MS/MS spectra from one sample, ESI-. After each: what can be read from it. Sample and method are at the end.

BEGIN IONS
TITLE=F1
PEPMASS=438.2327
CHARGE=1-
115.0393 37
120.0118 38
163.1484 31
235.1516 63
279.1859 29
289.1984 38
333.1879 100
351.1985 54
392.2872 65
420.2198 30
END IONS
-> LTE4, CCCCCC=CCC=CC=CC=CC(SCC(N)C(=O)O)C(O)CCCC(=O)O or a close isomer (C23H37NO5S, [M-H]-). RT = 591 s Energy setting: 35.
Chance of each structure for C23H37NO5S [M-H]-: LTE4, CCCCCC=CCC=CC=CC=CC(SCC(N)C(=O)O)C(O)CCCC(=O)O, p=98% | not listed, p=2%

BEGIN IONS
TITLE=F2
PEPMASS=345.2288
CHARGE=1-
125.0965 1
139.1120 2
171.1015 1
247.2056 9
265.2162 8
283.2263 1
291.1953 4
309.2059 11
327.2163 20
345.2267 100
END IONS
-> Fragment formulas: 327.2163 C18H31O5-, 309.2059 C18H29O4-, 291.1953 C18H27O3-, 265.2162 C17H29O2-, 247.2056 C17H27O-, 139.1120 C9H15O-. Likely formula C18H34O6 ([M-H]-, ion C18H33O6-). Class: Fatty Acyls. RT = 558 s Energy setting: 35.
Chance of each structure for C18H34O6 [M-H]-: Phloionic acid, O=C(O)CCCCCCCC(O)C(O)CCCCCCCC(=O)O, p=30% | O=C(O)CCCCCCCCC(O)C(O)CCCCCCC(=O)O (in silico), p=3% | not listed, p=67%

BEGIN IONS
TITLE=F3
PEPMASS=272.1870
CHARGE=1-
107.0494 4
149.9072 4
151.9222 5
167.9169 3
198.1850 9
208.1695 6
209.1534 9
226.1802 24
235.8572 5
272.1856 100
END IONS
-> The ion is C14H26NO4-. RT = 548 s Energy setting: 35.

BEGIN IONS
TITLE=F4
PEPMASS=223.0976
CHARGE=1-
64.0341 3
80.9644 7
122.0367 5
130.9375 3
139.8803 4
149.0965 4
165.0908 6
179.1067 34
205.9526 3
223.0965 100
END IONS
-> Fragments: 179.1067 C11H15O2-, 165.0908 C10H13O2-, 149.0965 C10H13O-. Likely formula C12H16O4 ([M-H]-, ion C12H15O4-). RT = 541 s Energy setting: 35.
Chance of each structure for C12H16O4 [M-H]-: Olivetolcarboxylic acid, CCCCCc1cc(O)cc(O)c1C(=O)O, p=47% | 2,3-dihydroxy-6-pentylbenzoic acid, CCCCCc1ccc(O)c(O)c1C(=O)O, p=4% | not listed, p=49%

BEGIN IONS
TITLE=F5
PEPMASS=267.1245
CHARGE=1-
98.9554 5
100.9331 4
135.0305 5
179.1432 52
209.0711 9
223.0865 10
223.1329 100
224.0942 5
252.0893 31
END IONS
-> Fragment formulas: 223.1329 C13H19O3-, 179.1432 C12H19O-. Likely formula C14H20O5 ([M-H]-, ion C14H19O5-). RT = 592 s Energy setting: 35.
Chance of each structure for C14H20O5 [M-H]-: CCCCCc1oc(CCC(=O)O)c(C(=O)O)c1C, p=24% | 2-(2-carboxyethyl)-4,5-dipropylfuran-3-carboxylic acid, CCCc1oc(CCC(=O)O)c(C(=O)O)c1CCC, p=6% | not listed, p=70%

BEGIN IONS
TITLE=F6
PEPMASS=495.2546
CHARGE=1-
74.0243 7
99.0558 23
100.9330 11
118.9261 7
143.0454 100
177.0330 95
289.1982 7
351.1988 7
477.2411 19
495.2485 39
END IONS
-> Assigned ions: 143.0454 C5H7N2O3-, 99.0558 C4H7N2O-. [M-H]- of LTD4 (C25H40N2O6S); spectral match. CCCCCC=CCC=CC=CC=CC(SCC(N)C(O)=NCC(=O)O)C(O)CCCC(=O)O The spectrum does not place double bonds or branches. Belongs to Fatty Acyls. RT = 567 s Energy setting: 35.

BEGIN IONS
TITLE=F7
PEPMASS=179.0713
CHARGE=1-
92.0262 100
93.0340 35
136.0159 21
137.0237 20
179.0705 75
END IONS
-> C10H12O3, seen as [M-H]-. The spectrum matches Propylparaben, CCCOC(=O)c1ccc(O)cc1 (MSI level 2). Compound class: Benzenoids > Benzene and substituted derivatives. RT = 548 s Energy setting: 35.

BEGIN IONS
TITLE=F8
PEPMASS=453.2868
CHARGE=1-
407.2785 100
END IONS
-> The ion is C25H41O7-. Class: Steroids and steroid derivatives. RT = 567 s Energy setting: 35.

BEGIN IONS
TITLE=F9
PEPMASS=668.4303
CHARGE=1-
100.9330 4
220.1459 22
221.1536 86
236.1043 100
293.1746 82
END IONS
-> Formula only (level 4): C36H64NO8P, [M-H]-. RT = 577 s Energy setting: 35.

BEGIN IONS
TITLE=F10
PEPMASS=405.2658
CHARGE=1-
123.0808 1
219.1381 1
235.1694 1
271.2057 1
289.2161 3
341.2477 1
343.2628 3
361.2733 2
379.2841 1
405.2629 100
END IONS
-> Fragments: 361.2733 C23H37O3-, 343.2628 C23H35O2-, 289.2161 C19H29O2-, 123.0808 C8H11O-. [M-H]- of C24H38O5. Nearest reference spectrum 7-Ketodeoxycholic acid, CC(CCC(=O)O)C1CCC2C3C(=O)CC4CC(O)CCC4(C)C3CC(O)C12C; the fit is partial, so an isomer is as likely. Alternative with the same formula: 3-Dehydrocholic acid (CC(CCC(=O)O)C1CCC2C3C(O)CC4CC(=O)CCC4(C)C3CC(O)C12C). Belongs to Lipids and lipid-like molecules > Steroids and steroid derivatives. RT = 581 s Energy setting: 35.

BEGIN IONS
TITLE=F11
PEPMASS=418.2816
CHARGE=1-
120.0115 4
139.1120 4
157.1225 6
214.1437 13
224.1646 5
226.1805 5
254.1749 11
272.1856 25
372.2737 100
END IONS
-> Ion formula probably C21H40NO7-. RT = 543 s Energy setting: 35.

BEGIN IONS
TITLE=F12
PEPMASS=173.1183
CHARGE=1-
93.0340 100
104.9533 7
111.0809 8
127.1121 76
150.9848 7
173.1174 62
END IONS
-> The ion is C9H17O3-. RT = 569 s Energy setting: 35.

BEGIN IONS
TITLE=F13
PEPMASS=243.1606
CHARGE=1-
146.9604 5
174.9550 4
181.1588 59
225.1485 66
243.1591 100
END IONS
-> C13H24O4, seen as [M-H]-. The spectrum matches Brassylic acid, O=C(O)CCCCCCCCCCCC(=O)O (MSI level 2). Lipid shorthand: FA 13:1;O2. Chain, branch and double-bond positions are not determined. Belongs to Lipids and lipid-like molecules / Fatty Acyls. RT = 581 s Energy setting: 35.

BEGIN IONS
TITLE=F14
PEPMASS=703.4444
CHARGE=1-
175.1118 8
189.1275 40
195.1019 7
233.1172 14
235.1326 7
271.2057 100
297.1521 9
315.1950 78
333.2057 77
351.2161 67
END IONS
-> The ion is C40H63O10-. Class: Fatty Acyls. RT = 566 s Energy setting: 35.

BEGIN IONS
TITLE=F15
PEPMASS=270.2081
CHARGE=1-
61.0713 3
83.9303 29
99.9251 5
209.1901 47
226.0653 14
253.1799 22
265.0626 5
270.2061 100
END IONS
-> Likely formula C15H29NO3 ([M-H]-, ion C15H28NO3-). Class: Fatty Acyls. RT = 587 s Energy setting: 35.
Chance of each structure for C15H29NO3 [M-H]-: 15-amino-15-oxopentadecanoic acid, NC(=O)CCCCCCCCCCCCCC(=O)O (in silico), p=20% | not listed, p=80%

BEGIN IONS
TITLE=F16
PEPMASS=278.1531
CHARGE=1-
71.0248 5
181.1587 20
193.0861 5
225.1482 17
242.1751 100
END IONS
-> Likely formula C13H25NO3 ([M+Cl]-, ion C13H25ClNO3-). Class: Fatty Acyls. Another ion of the same compound would help confirm this. RT = 559 s Energy setting: 35.

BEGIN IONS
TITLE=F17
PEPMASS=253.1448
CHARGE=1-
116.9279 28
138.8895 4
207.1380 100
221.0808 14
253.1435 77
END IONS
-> The ion is C14H21O4-. RT = 554 s Energy setting: 35.

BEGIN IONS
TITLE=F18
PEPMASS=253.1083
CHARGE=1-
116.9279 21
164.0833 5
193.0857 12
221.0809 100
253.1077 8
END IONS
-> Fragment formulas: 221.0809 C12H13O4-, 193.0857 C11H13O3-. The ion is C13H17O5-. RT = 547 s Energy setting: 35.

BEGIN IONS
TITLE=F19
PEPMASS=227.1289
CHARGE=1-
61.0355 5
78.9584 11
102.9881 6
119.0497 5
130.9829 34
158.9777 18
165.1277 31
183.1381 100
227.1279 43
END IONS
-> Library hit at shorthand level: FA 12:2;O2 | C12H20O4 | [M-H]-. Only the carbons, unsaturation and extra oxygens of the chain are known. (fatty acid). RT = 559 s Energy setting: 35.

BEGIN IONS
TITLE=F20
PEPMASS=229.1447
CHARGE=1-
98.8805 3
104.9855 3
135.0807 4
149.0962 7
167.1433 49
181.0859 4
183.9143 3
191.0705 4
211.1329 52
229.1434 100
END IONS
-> The ion is C12H21O4-. Class: Fatty Acyls. RT = 569 s Energy setting: 35.

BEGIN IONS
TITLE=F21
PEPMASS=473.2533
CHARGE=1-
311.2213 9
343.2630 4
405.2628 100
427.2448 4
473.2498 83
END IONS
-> The ion is C25H38NaO7-. Another ion of the same compound would help confirm this. RT = 582 s Energy setting: 35.

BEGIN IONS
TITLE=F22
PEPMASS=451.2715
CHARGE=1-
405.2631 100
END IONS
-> The ion is C25H39O7-. Class: Steroids and steroid derivatives. RT = 581 s Energy setting: 35.

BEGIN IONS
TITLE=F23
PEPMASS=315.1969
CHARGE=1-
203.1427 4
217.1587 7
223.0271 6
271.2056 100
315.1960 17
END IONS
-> The ion is C20H27O3-. Class: Fatty Acyls. RT = 565 s Energy setting: 35.

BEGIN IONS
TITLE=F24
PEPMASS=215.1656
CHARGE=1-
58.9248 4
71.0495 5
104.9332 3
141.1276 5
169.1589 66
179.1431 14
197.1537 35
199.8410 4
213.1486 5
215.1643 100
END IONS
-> Peaks explained: 197.1537 C12H21O2-, 179.1431 C12H19O-, 169.1589 C11H21O-, 141.1276 C9H17O-, 71.0495 C4H7O-. The ion is C12H23O3-. RT = 592 s Energy setting: 35.

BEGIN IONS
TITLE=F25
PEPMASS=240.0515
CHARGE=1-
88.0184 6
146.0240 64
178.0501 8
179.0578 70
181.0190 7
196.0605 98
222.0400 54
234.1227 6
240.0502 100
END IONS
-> The ion is C10H10NO6-. RT = 547 s Energy setting: 35.

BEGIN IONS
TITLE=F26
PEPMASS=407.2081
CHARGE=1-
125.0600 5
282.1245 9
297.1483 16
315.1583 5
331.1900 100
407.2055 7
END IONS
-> Fragments: 331.1900 C20H27O4-, 315.1583 C19H23O4-, 297.1483 C19H21O3-, 125.0600 C7H9O2-. [M+HCOO]- of Hydrocortisone (C21H30O5); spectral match. CC12CCC(=O)C=C1CCC1C2C(O)CC2(C)C1CCC2(O)C(=O)CO. (Steroids and steroid derivatives). RT = 542 s Energy setting: 35.

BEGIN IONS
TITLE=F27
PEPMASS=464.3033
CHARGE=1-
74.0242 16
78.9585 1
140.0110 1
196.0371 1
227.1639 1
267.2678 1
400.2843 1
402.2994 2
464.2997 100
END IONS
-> glycocholic acid, CC(CCC(=O)NCC(=O)O)C1CCC2C3C(O)CC4CC(O)CCC4(C)C3CC(O)C12C or a close isomer (C26H43NO6, [M-H]-). Class: Steroids and steroid derivatives. RT = 596 s Energy setting: 35.
Chance of each structure for C26H43NO6 [M-H]-: glycocholic acid, CC(CCC(=O)NCC(=O)O)C1CCC2C3C(O)CC4CC(O)CCC4(C)C3CC(O)C12C, p=28% | glycohyocholic acid, CC(CCC(=O)NCC(=O)O)C1CCC2C3C(O)C(O)C4CC(O)CCC4(C)C3CCC12C, p=9% | CC(CCC(=O)NCC(=O)O)C1CCC2C3CC(O)C4CC(O)CCC4(C)C3CC(O)C12C, p=7% | CC(CCC(=O)NCC(=O)O)C1CCC2C3(O)CCC4CC(O)CCC4(C)C3CC(O)C12C, p=6% | CC(CCC(=O)NCC(=O)O)C1CCC2C3CC(O)C4(O)CC(O)CCC4(C)C3CCC12C, p=5% | not listed, p=45%

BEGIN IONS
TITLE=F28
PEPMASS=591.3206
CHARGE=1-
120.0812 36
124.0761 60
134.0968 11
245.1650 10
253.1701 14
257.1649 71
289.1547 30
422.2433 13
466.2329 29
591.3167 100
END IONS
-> Peaks explained: 289.1547 C16H21N2O3-, 257.1649 C16H21N2O-, 124.0761 C7H10NO-, 120.0812 C8H10N-. Likely formula C33H44N4O6 ([M-H]-, ion C33H43N4O6-). Class: Tetrapyrroles and derivatives. RT = 582 s Energy setting: 35.
Chance of each structure for C33H44N4O6 [M-H]-: Urobilinogen, CCC1=C(C)C(Cc2[nH]c(Cc3[nH]c(CC4NC(=O)C(C)=C4CC)c(C)c3CCC(=O)O)c(CCC(=O)O)c2C)NC1=O, p=43% | CCC1=C(C)C(Cc2[nH]c(Cc3[nH]c(CC4NC(=O)C(CC)=C4C)c(C)c3CCC(=O)O)c(CCC(=O)O)c2C)NC1=O, p=6% | not listed, p=51%

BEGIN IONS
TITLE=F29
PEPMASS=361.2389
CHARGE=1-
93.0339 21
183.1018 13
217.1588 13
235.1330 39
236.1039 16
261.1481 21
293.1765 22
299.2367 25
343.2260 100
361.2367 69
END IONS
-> Likely formula C22H34O4 ([M-H]-, ion C22H33O4-). Class: Fatty Acyls. RT = 597 s Energy setting: 35.
Chance of each structure for C22H34O4 [M-H]-: C=CC1CC(=O)C(CC=CCCCC(=O)O)C1C=CC(O)CCCCC, p=21% | C=C(CCCC(=O)O)C1=CC2CC(O)C(C=CC(O)CCCCC)C2C1, p=7% | CCCCCC(O)C=CC1C=CC(=O)C1CC=CCCCCCC(=O)O, p=5% | O=C(O)CCCCCCC1C(=O)C=CC1C=CC(O)CC1CCCCC1, p=4% | CCCCCC=CCC1C=CC(=O)C1C=CC(O)CCCCCC(=O)O, p=3% | not listed, p=60%

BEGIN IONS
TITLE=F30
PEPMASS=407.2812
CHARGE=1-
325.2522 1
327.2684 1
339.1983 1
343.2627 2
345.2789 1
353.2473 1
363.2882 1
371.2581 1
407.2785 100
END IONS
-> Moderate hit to cholic acid, CC(CCC(=O)O)C1CCC2C3C(O)CC4CC(O)CCC4(C)C3CC(O)C12C; C24H40O5 as [M-H]-. The formula is firmer than the structure. Compound class: Steroids and steroid derivatives. RT = 567 s Energy setting: 35.

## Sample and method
Source: Homo sapiens
Mass spectrometer: Thermo Fusion Tribrid Orbitrap
Study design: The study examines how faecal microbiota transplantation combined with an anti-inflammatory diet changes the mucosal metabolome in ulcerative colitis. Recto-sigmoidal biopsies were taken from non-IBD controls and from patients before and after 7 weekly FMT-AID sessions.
Clinical group: ulcerative colitis
Treatment: before FMT-AID
Material: colon biopsy
Sample: factor: Pre-FMT; sample source: Biopsy
Study: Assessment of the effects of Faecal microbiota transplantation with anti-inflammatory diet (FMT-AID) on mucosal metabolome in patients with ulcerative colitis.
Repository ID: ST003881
